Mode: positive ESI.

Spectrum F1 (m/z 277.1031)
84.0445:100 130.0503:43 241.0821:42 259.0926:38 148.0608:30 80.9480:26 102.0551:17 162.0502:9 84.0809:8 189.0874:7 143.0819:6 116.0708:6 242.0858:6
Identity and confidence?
Ion formula C10H17N2O7+; adduct and structure open. Likely class: Carboxylic acids and derivatives. (p = 1.00). Retention 0.5 min.
Peaks:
  84.0445 C4H6NO+ (loss of C6H11NO6)
  84.0809 C5H10N+ (loss of C5H7NO7)
  102.0551 C4H8NO2+ (loss of C6H9NO5)
  116.0708 C5H10NO2+ (loss of C5H7NO5)
  130.0503 C5H8NO3+ (loss of C5H9NO4)
  143.0819 C6H11N2O2+ (loss of C4H6O5)
  148.0608 C5H10NO4+ (loss of C5H7NO3)
  189.0874 C7H13N2O4+ (loss of C3H4O3)
  241.0821 C10H13N2O5+ (loss of 2 H2O)
  259.0926 C10H15N2O6+ (loss of H2O)

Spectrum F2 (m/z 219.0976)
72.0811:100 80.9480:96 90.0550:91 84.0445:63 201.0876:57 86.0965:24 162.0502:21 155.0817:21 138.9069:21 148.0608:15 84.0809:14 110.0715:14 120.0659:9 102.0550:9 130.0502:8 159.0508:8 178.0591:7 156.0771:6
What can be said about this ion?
Likely formula C8H14N2O5 ([M+H]+, ion C8H15N2O5+). Likely class: Carboxylic acids and derivatives. (p = 0.99). Retention 0.5 min.
Structure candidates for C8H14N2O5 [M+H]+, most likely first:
  r-glutamyl alanine, CC(NC(=O)C(N)CCC(=O)O)C(=O)O, p=0.43
  Alanine glutamate, CC(N)C(=O)NC(CCC(=O)O)C(=O)O, p=0.08
  not listed, p=0.49
Peaks:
  72.0811 C4H10N+ (loss of C4H5NO5)
  84.0445 C4H6NO+ (loss of C4H9NO4)
  84.0809 C5H10N+ (loss of C3H5NO5)
  86.0965 C5H12N+ (loss of C3H3NO5)
  90.0550 C3H8NO2+ (loss of C5H7NO3)
  102.0550 C4H8NO2+ (loss of C4H7NO3)
  120.0659 C4H10NO3+ (loss of C4H5NO2)
  130.0502 C5H8NO3+ (loss of C3H7NO2)
  148.0608 C5H10NO4+ (loss of C3H5NO)
  155.0817 C7H11N2O2+ (loss of CH2O2 + H2O)
  201.0876 C8H13N2O4+ (loss of H2O)

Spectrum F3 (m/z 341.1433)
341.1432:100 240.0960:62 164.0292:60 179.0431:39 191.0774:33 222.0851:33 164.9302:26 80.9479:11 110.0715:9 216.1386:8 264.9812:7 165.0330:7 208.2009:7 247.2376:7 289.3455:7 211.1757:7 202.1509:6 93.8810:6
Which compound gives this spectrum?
Likely formula C12H22N4O6 ([M+Na]+, ion C12H22N4NaO6+). Likely class: Polypeptides. This ion alone may not settle the call. (p = 0.93). Retention 0.5 min.
Peaks:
  110.0715 C5H8N3+
  179.0431 C6H8N2NaO3+ (loss of C6H14N2O3)
  191.0774 C5H11N4O4+ (loss of C7H11NaO2)
  222.0851 C8H13N3NaO3+ (loss of C4H9NO3)
  240.0960 C8H15N3NaO4+ (loss of C4H7NO2)
  341.1432 C12H22N4NaO6+ (precursor)

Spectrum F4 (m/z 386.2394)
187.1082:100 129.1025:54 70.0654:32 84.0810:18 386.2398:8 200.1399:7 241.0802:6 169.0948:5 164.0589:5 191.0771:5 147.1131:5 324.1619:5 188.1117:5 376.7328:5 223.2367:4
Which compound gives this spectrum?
Likely formula C17H31N5O5 ([M+H]+, ion C17H32N5O5+). Likely class: Polypeptides. (p = 0.96). Retention 0.5 min.
Structure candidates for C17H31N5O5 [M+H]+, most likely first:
  CC(NC(=O)C1CCCN1C(=O)C(C)NC(=O)C(N)CCCCN)C(=O)O (in silico), p=0.14
  CC(N)C(=O)NC(CCCCN)C(=O)N1CCCC1C(=O)NC(C)C(=O)O (in silico), p=0.03
  not listed, p=0.83
Peaks:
  70.0654 C4H8N+
  84.0810 C5H10N+
  129.1025 C6H13N2O+
  147.1131 C6H15N2O2+
  187.1082 C8H15N2O3+ (loss of C9H17N3O2)
  191.0771 C5H11N4O4+ (loss of C12H21NO)
  200.1399 C9H18N3O2+ (loss of C8H14N2O3)
  386.2398 C17H32N5O5+ (precursor)

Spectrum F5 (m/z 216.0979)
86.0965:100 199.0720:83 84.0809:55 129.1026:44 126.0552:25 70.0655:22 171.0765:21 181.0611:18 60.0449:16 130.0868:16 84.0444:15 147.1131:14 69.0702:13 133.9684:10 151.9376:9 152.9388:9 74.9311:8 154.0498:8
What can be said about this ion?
Ion formula C8H14N3O4+; adduct and structure open. (p = 0.97). Retention 0.5 min.
Peaks:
  60.0449 C2H6NO+ (loss of C6H8N2O3)
  69.0702 C5H9+ (loss of C3H5N3O4)
  70.0655 C4H8N+ (loss of C4H6N2O4)
  84.0444 C4H6NO+ (loss of C4H8N2O3)
  84.0809 C5H10N+ (loss of C3H4N2O4)
  86.0965 C5H12N+ (loss of C3H2N2O4)
  126.0552 C6H8NO2+ (loss of C2H6N2O2)
  129.1026 C6H13N2O+ (loss of C2HNO3)
  130.0868 C6H12NO2+ (loss of C2H2N2O2)
  154.0498 C7H8NO3+ (loss of CH6N2O)
  171.0765 C7H11N2O3+ (loss of CH3NO)
  181.0611 C8H9N2O3+ (loss of H2O + NH3)
  199.0720 C8H11N2O4+ (loss of NH3)

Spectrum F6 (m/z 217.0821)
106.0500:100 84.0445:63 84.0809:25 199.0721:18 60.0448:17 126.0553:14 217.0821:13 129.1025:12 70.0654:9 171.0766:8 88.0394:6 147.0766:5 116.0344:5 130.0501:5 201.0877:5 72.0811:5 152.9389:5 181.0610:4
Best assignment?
Ion formula C8H13N2O5+; adduct and structure open. Likely class: Carboxylic acids and derivatives. (p = 1.00). Retention 0.6 min.
Peaks:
  60.0448 C2H6NO+ (loss of C6H7NO4)
  70.0654 C4H8N+ (loss of C4H5NO5)
  72.0811 C4H10N+ (loss of C4H3NO5)
  84.0445 C4H6NO+ (loss of C4H7NO4)
  84.0809 C5H10N+ (loss of C3H3NO5)
  88.0394 C3H6NO2+ (loss of C5H7NO3)
  106.0500 C3H8NO3+ (loss of C5H5NO2)
  116.0344 C4H6NO3+ (loss of C4H7NO2)
  126.0553 C6H8NO2+ (loss of C2H5NO3)
  129.1025 C6H13N2O+ (loss of C2O4)
  130.0501 C5H8NO3+ (loss of C3H5NO2)
  147.0766 C5H11N2O3+ (loss of C3H2O2)
  171.0766 C7H11N2O3+ (loss of CH2O2)
  181.0610 C8H9N2O3+ (loss of 2 H2O)
  199.0721 C8H11N2O4+ (loss of H2O)
  217.0821 C8H13N2O5+ (precursor)

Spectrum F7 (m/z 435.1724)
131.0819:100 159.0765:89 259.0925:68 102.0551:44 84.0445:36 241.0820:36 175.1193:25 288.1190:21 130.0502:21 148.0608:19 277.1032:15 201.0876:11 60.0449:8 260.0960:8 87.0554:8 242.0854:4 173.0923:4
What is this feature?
Likely formula C16H26N4O10 ([M+H]+, ion C16H27N4O10+). Likely class: Polypeptides. (p = 0.99). Retention 0.6 min.
Structure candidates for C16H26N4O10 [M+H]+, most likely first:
  CC(NC(=O)C(N)CO)C(=O)NC(CCC(=O)O)C(=O)NC(CCC(=O)O)C(=O)O (in silico), p=0.13
  not listed, p=0.87
Peaks:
  60.0449 C2H6NO+
  84.0445 C4H6NO+
  87.0554 C3H7N2O+
  102.0551 C4H8NO2+
  130.0502 C5H8NO3+
  131.0819 C5H11N2O2+
  148.0608 C5H10NO4+
  159.0765 C6H11N2O3+
  173.0923 C7H13N2O3+
  175.1193 C6H15N4O2+
  201.0876 C8H13N2O4+
  241.0820 C10H13N2O5+ (loss of C6H14N2O5)
  259.0925 C10H15N2O6+ (loss of C6H12N2O4)
  277.1032 C10H17N2O7+ (loss of C6H10N2O3)
  288.1190 C11H18N3O6+ (loss of C5H9NO4)

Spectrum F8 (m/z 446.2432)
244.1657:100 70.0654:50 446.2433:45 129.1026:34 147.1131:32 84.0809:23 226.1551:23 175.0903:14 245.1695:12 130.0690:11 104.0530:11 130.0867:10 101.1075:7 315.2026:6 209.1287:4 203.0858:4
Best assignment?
Likely formula C19H35N5O5S ([M+H]+, ion C19H36N5O5S+). Likely class: Polypeptides. (p = 0.99). Retention 0.6 min.
Structure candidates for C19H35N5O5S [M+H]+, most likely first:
  CSCCC(N)C(=O)NC(C)C(=O)N1CCCC1C(=O)NC(CCCCN)C(=O)O (in silico), p=0.23
  not listed, p=0.77
Peaks:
  70.0654 C4H8N+
  84.0809 C5H10N+
  101.1075 C5H13N2+
  104.0530 C4H10NS+
  129.1026 C6H13N2O+
  130.0690 C6H12NS+
  130.0867 C6H12NO2+
  147.1131 C6H15N2O2+
  175.0903 C7H15N2OS+
  209.1287 C11H17N2O2+
  226.1551 C11H20N3O2+
  244.1657 C11H22N3O3+
  315.2026 C14H27N4O4+ (loss of C5H9NOS)
  446.2433 C19H36N5O5S+ (precursor)

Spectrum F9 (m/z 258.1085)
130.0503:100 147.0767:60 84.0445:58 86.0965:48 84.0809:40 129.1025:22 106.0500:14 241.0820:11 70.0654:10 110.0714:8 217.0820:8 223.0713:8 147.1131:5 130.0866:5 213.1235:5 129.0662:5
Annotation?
Ion formula C10H16N3O5+; adduct and structure open. This ion alone may not settle the call. (p = 0.97). Retention 0.6 min.
Peaks:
  70.0654 C4H8N+ (loss of C6H8N2O5)
  84.0445 C4H6NO+ (loss of C6H10N2O4)
  84.0809 C5H10N+ (loss of C5H6N2O5)
  86.0965 C5H12N+ (loss of C5H4N2O5)
  106.0500 C3H8NO3+ (loss of C7H8N2O2)
  110.0714 C5H8N3+ (loss of C5H8O5)
  129.0662 C5H9N2O2+ (loss of C5H7NO3)
  129.1025 C6H13N2O+ (loss of C4H3NO4)
  130.0503 C5H8NO3+ (loss of C5H8N2O2)
  130.0866 C6H12NO2+ (loss of C4H4N2O3)
  147.0767 C5H11N2O3+ (loss of C5H5NO2)
  217.0820 C8H13N2O5+ (loss of C2H3N)
  223.0713 C10H11N2O4+ (loss of H2O + NH3)
  241.0820 C10H13N2O5+ (loss of NH3)

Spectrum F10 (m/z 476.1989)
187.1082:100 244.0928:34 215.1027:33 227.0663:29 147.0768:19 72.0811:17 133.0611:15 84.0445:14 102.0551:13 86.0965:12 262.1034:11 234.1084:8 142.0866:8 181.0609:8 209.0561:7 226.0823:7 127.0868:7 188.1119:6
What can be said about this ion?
Likely formula C18H29N5O10 ([M+H]+, ion C18H30N5O10+). Likely class: Polypeptides. (p = 0.97). Retention 0.6 min.
Structure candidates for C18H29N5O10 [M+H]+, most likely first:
  CC(C)C(NC(=O)C(N)CC(=O)O)C(=O)NC(CCC(=O)O)C(=O)NC(CC(N)=O)C(=O)O (in silico), p=0.20
  not listed, p=0.80
Peaks:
  72.0811 C4H10N+
  84.0445 C4H6NO+
  86.0965 C5H12N+
  102.0551 C4H8NO2+
  127.0868 C6H11N2O+
  133.0611 C4H9N2O3+
  142.0866 C7H12NO2+
  147.0768 C5H11N2O3+
  181.0609 C8H9N2O3+
  187.1082 C8H15N2O3+
  209.0561 C9H9N2O4+
  215.1027 C9H15N2O4+
  226.0823 C9H12N3O4+
  227.0663 C9H11N2O5+
  234.1084 C8H16N3O5+
  244.0928 C9H14N3O5+
  262.1034 C9H16N3O6+

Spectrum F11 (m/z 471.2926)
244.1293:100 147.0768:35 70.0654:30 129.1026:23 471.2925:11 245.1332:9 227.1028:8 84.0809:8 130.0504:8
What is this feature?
Likely formula C21H38N6O6 ([M+H]+, ion C21H39N6O6+). Likely class: Carboxylic acids and derivatives. (p = 0.98). Retention 0.6 min.
Structure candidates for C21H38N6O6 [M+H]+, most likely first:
  CC(C)C(NC(=O)C(N)CCCCN)C(=O)N1CCCC1C(=O)NC(CCC(N)=O)C(=O)O (in silico), p=0.20
  not listed, p=0.80
Peaks:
  70.0654 C4H8N+
  84.0809 C5H10N+
  129.1026 C6H13N2O+
  130.0504 C5H8NO3+
  147.0768 C5H11N2O3+
  227.1028 C10H15N2O4+
  244.1293 C10H18N3O4+
  471.2925 C21H39N6O6+ (precursor)

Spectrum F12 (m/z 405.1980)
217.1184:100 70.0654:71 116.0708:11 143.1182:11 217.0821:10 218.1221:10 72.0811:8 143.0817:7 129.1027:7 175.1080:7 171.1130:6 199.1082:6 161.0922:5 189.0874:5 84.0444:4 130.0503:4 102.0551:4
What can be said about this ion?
Likely formula C16H28N4O8 ([M+H]+, ion C16H29N4O8+). Likely class: Polypeptides. (p = 0.98). Retention 0.7 min.
Structure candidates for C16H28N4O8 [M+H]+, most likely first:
  CC(O)C(NC(=O)C1CCCN1C(=O)C(NC(=O)C(N)CO)C(C)O)C(=O)O (in silico), p=0.18
  not listed, p=0.82
Peaks:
  70.0654 C4H8N+
  72.0811 C4H10N+
  84.0444 C4H6NO+
  102.0551 C4H8NO2+
  116.0708 C5H10NO2+
  129.1027 C6H13N2O+
  130.0503 C5H8NO3+
  143.0817 C6H11N2O2+
  143.1182 C7H15N2O+
  161.0922 C6H13N2O3+
  171.1130 C8H15N2O2+
  175.1080 C7H15N2O3+
  189.0874 C7H13N2O4+
  199.1082 C9H15N2O3+
  217.0821 C8H13N2O5+ (loss of C8H16N2O3)
  217.1184 C9H17N2O4+ (loss of C7H12N2O4)

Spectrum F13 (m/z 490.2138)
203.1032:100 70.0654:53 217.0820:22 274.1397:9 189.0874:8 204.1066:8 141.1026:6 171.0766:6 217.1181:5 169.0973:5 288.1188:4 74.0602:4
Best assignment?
Likely formula C19H31N5O10 ([M+H]+, ion C19H32N5O10+). Likely class: Polypeptides. (p = 0.99). Retention 0.7 min.
Peaks:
  70.0654 C4H8N+
  74.0602 C3H8NO+
  141.1026 C7H13N2O+
  169.0973 C8H13N2O2+
  171.0766 C7H11N2O3+
  189.0874 C7H13N2O4+
  203.1032 C8H15N2O4+
  217.0820 C8H13N2O5+
  217.1181 C9H17N2O4+
  274.1397 C11H20N3O5+
  288.1188 C11H18N3O6+

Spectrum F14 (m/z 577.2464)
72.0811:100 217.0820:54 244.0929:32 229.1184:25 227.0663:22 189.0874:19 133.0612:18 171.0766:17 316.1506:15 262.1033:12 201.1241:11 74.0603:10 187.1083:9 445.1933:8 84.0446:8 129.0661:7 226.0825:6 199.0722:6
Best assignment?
Likely formula C22H36N6O12 ([M+H]+, ion C22H37N6O12+). Likely class: Carboxylic acids and derivatives. (p = 0.91). Retention 0.7 min.
Structure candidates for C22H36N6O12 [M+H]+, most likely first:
  CC(C)C(NC(=O)C(CC(=O)O)NC(=O)C(N)C(C)O)C(=O)NC(CCC(=O)O)C(=O)NC(CC(N)=O)C(=O)O (in silico), p=0.10
  not listed, p=0.90
Peaks:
  72.0811 C4H10N+
  74.0603 C3H8NO+
  84.0446 C4H6NO+
  129.0661 C5H9N2O2+
  133.0612 C4H9N2O3+
  171.0766 C7H11N2O3+
  187.1083 C8H15N2O3+
  189.0874 C7H13N2O4+
  201.1241 C9H17N2O3+
  217.0820 C8H13N2O5+
  226.0825 C9H12N3O4+
  227.0663 C9H11N2O5+
  229.1184 C10H17N2O4+
  244.0929 C9H14N3O5+
  262.1033 C9H16N3O6+
  316.1506 C13H22N3O6+
  445.1933 C18H29N4O9+ (loss of C4H8N2O3)

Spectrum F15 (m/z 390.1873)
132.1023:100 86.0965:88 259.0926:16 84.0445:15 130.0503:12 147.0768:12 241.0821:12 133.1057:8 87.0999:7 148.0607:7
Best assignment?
Likely formula C16H27N3O8 ([M+H]+, ion C16H28N3O8+). (p = 0.99). Retention 0.7 min.
Structure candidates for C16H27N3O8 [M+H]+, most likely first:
  Glu-Glu-Ile, CCC(C)C(NC(=O)C(CCC(=O)O)NC(=O)C(N)CCC(=O)O)C(=O)O, p=0.30
  Glu-Glu-Leu, CC(C)CC(NC(=O)C(CCC(=O)O)NC(=O)C(N)CCC(=O)O)C(=O)O, p=0.10
  Glu-Ile-Glu, CCC(C)C(NC(=O)C(N)CCC(=O)O)C(=O)NC(CCC(=O)O)C(=O)O, p=0.03
  not listed, p=0.57
Peaks:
  84.0445 C4H6NO+
  86.0965 C5H12N+
  130.0503 C5H8NO3+
  132.1023 C6H14NO2+
  147.0768 C5H11N2O3+
  148.0607 C5H10NO4+
  241.0821 C10H13N2O5+ (loss of C6H15NO3)
  259.0926 C10H15N2O6+ (loss of C6H13NO2)

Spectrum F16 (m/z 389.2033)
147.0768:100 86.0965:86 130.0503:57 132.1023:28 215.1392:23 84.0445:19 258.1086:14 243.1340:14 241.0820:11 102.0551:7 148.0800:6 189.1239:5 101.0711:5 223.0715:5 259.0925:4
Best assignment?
Likely formula C16H28N4O7 ([M+H]+, ion C16H29N4O7+). (p = 0.99). Retention 0.7 min.
Structure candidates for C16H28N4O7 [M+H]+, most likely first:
  Leu-Glu-Gln, CC(C)CC(N)C(=O)NC(CCC(=O)O)C(=O)NC(CCC(N)=O)C(=O)O, p=0.09
  Ile-Glu-Gln, CCC(C)C(N)C(=O)NC(CCC(=O)O)C(=O)NC(CCC(N)=O)C(=O)O, p=0.06
  not listed, p=0.85
Peaks:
  84.0445 C4H6NO+
  86.0965 C5H12N+
  101.0711 C4H9N2O+
  102.0551 C4H8NO2+
  130.0503 C5H8NO3+
  132.1023 C6H14NO2+
  147.0768 C5H11N2O3+
  189.1239 C8H17N2O3+
  215.1392 C10H19N2O3+ (loss of C6H10N2O4)
  241.0820 C10H13N2O5+ (loss of C6H16N2O2)
  243.1340 C11H19N2O4+ (loss of C5H10N2O3)
  258.1086 C10H16N3O5+ (loss of C6H13NO2)
  259.0925 C10H15N2O6+ (loss of C6H14N2O)

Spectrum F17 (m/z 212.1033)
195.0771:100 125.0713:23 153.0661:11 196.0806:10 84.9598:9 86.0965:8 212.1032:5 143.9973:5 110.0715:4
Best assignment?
Likely formula C9H13N3O3 ([M+H]+, ion C9H14N3O3+). Likely class: Carboxylic acids and derivatives. (p = 0.92). Retention 0.8 min.
Structure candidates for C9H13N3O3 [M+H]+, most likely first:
  NC(=O)CC1NC(=O)C2CCCN2C1=O (in silico), p=0.21
  not listed, p=0.79
Peaks:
  86.0965 C5H12N+ (loss of C4H2N2O3)
  110.0715 C5H8N3+ (loss of C4H6O3)
  125.0713 C6H9N2O+ (loss of C3H5NO2)
  153.0661 C7H9N2O2+ (loss of C2H5NO)
  195.0771 C9H11N2O3+ (loss of NH3)
  212.1032 C9H14N3O3+ (precursor)

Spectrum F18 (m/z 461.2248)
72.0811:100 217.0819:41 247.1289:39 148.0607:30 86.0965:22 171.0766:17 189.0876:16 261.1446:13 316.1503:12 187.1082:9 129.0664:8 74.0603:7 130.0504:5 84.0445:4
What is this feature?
Likely formula C19H32N4O9 ([M+H]+, ion C19H33N4O9+). (p = 0.97). Retention 0.8 min.
Peaks:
  72.0811 C4H10N+
  74.0603 C3H8NO+
  84.0445 C4H6NO+
  86.0965 C5H12N+
  129.0664 C5H9N2O2+
  130.0504 C5H8NO3+
  148.0607 C5H10NO4+
  171.0766 C7H11N2O3+
  187.1082 C8H15N2O3+
  189.0876 C7H13N2O4+
  217.0819 C8H13N2O5+
  247.1289 C10H19N2O5+
  261.1446 C11H21N2O5+
  316.1503 C13H22N3O6+ (loss of C6H11NO3)

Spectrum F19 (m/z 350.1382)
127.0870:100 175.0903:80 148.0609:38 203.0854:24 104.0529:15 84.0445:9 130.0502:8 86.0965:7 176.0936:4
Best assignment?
Likely formula C13H23N3O6S ([M+H]+, ion C13H24N3O6S+). Likely class: Polypeptides. (p = 0.99). Retention 0.8 min.
Structure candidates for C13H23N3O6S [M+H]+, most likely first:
  Ala-Met-Glu, CSCCC(NC(=O)C(C)N)C(=O)NC(CCC(=O)O)C(=O)O, p=0.44
  not listed, p=0.56
Peaks:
  84.0445 C4H6NO+
  86.0965 C5H12N+
  104.0529 C4H10NS+
  127.0870 C6H11N2O+
  130.0502 C5H8NO3+
  148.0609 C5H10NO4+
  175.0903 C7H15N2OS+ (loss of C6H9NO5)
  203.0854 C8H15N2O2S+ (loss of C5H9NO4)

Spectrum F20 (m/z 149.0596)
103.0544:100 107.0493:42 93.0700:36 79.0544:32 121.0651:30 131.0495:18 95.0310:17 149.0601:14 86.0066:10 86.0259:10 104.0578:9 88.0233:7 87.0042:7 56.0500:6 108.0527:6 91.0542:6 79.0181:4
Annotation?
Ion formula C9H9O2+; adduct and structure open. (p = 1.00). Retention 1.1 min.
Peaks:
  79.0181 C5H3O+ (loss of C4H6O)
  79.0544 C6H7+ (loss of C3H2O2)
  91.0542 C7H7+ (loss of C2H2O2)
  93.0700 C7H9+ (loss of C2O2)
  103.0544 C8H7+ (loss of CH2O2)
  107.0493 C7H7O+ (loss of C2H2O)
  121.0651 C8H9O+ (loss of CO)
  131.0495 C9H7O+ (loss of H2O)
  149.0601 C9H9O2+ (precursor)

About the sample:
Organism or sample type: Staphylococcus aureus
MS platform: Q Exactive
Preparation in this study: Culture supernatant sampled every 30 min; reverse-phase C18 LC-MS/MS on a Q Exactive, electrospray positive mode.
Sample: material: culture supernatant; time: 190 min; strain: USA300; method: C18 reverse phase, positive ESI, Q Exactive; medium: cation-adjusted Mueller-Hinton broth
Dataset: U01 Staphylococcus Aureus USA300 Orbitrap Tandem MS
